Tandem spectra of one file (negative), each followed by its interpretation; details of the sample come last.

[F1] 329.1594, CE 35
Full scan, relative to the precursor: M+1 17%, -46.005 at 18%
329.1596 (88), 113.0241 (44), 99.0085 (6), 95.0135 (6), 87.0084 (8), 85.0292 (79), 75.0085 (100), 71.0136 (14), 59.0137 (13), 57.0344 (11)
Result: The ion is C16H25O7-. Class: Organooxygen compounds. Confidence 1.00. Observed at 441 s.
Annotated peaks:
m/z 57.0344 C3H5O-
m/z 59.0137 C2H3O2-
m/z 71.0136 C3H3O2-
m/z 75.0085 C2H3O3-
m/z 85.0292 C4H5O2-
m/z 87.0084 C3H3O3-
m/z 95.0135 C5H3O2-
m/z 99.0085 C4H3O3-
m/z 113.0241 C5H5O3-
m/z 329.1596 C16H25O7- precursor

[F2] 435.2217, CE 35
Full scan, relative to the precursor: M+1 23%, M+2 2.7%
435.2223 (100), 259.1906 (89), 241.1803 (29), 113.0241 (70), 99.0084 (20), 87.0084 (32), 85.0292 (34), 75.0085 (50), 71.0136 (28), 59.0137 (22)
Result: Ion C20H35O10-, likely [M-H]- of C20H36O10; structure open. Class: Fatty Acyls. Confidence 0.99. Observed at 442 s.
Annotated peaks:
m/z 59.0137 C2H3O2-
m/z 71.0136 C3H3O2-
m/z 75.0085 C2H3O3-
m/z 85.0292 C4H5O2-
m/z 87.0084 C3H3O3-
m/z 99.0084 C4H3O3-
m/z 113.0241 C5H5O3-
m/z 241.1803 C14H25O3-
m/z 259.1906 C14H27O4-
m/z 435.2223 C20H35O10- precursor

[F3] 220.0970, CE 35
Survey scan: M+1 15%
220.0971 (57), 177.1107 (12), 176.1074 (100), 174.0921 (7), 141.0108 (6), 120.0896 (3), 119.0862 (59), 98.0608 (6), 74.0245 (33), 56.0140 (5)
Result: The ion is C12H14NO3-. Class: Carboxylic acids and derivatives. Confidence 1.00. Observed at 441 s.
Annotated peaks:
m/z 56.0140 C2H2NO-
m/z 74.0245 C2H4NO2-
m/z 98.0608 C5H8NO-
m/z 119.0862 C9H11-
m/z 174.0921 C11H12NO-
m/z 176.1074 C11H14NO-
m/z 220.0971 C12H14NO3- precursor

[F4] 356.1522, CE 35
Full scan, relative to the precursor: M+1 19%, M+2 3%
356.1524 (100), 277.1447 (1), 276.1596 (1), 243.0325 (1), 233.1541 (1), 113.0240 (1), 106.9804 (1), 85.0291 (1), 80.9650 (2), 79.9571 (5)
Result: Ion formula probably C17H26NO5S-. Confidence 0.68. Observed at 441 s.
Annotated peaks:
m/z 80.9650 HO3S-
m/z 85.0291 C4H5O2-
m/z 106.9804 C2H3O3S-
m/z 113.0240 C5H5O3-
m/z 233.1541 C15H21O2-
m/z 243.0325 C10H11O5S-
m/z 276.1596 C16H22NO3-
m/z 356.1524 C17H26NO5S- precursor

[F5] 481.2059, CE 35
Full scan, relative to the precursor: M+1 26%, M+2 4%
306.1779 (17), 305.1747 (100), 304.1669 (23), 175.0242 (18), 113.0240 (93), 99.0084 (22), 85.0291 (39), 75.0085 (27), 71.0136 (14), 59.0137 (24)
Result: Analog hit: estriol 3-glucuronide | CC12CCC3c4ccc(OC5OC(C(=O)O)C(O)C(O)C5O)cc4CCC3C1CC(O)C2O | [M-H]- | delta +18.0106 | +H2O. 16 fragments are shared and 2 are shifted. That gives C24H33O10-. Most simply water added: a hydrated form, or a less dehydrated ion of the same compound, position undetermined. The link is tentative. Observed at 442 s.
Annotated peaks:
m/z 59.0137 C2H3O2-
m/z 71.0136 C3H3O2-
m/z 75.0085 C2H3O3-
m/z 85.0291 C4H5O2-
m/z 99.0084 C4H3O3-
m/z 113.0240 C5H5O3-
m/z 175.0242 C6H7O6-
m/z 305.1747 C18H25O4-

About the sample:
Instrument: Thermo Orbitrap Exploris 480
Run type: pooled QC
This injection: chromatography: Reversed phase; ACQUITY UPLC HSS C18 (100 x 2.1mm,1.8um); sample source: Solvent Mixture; material: Urine
Data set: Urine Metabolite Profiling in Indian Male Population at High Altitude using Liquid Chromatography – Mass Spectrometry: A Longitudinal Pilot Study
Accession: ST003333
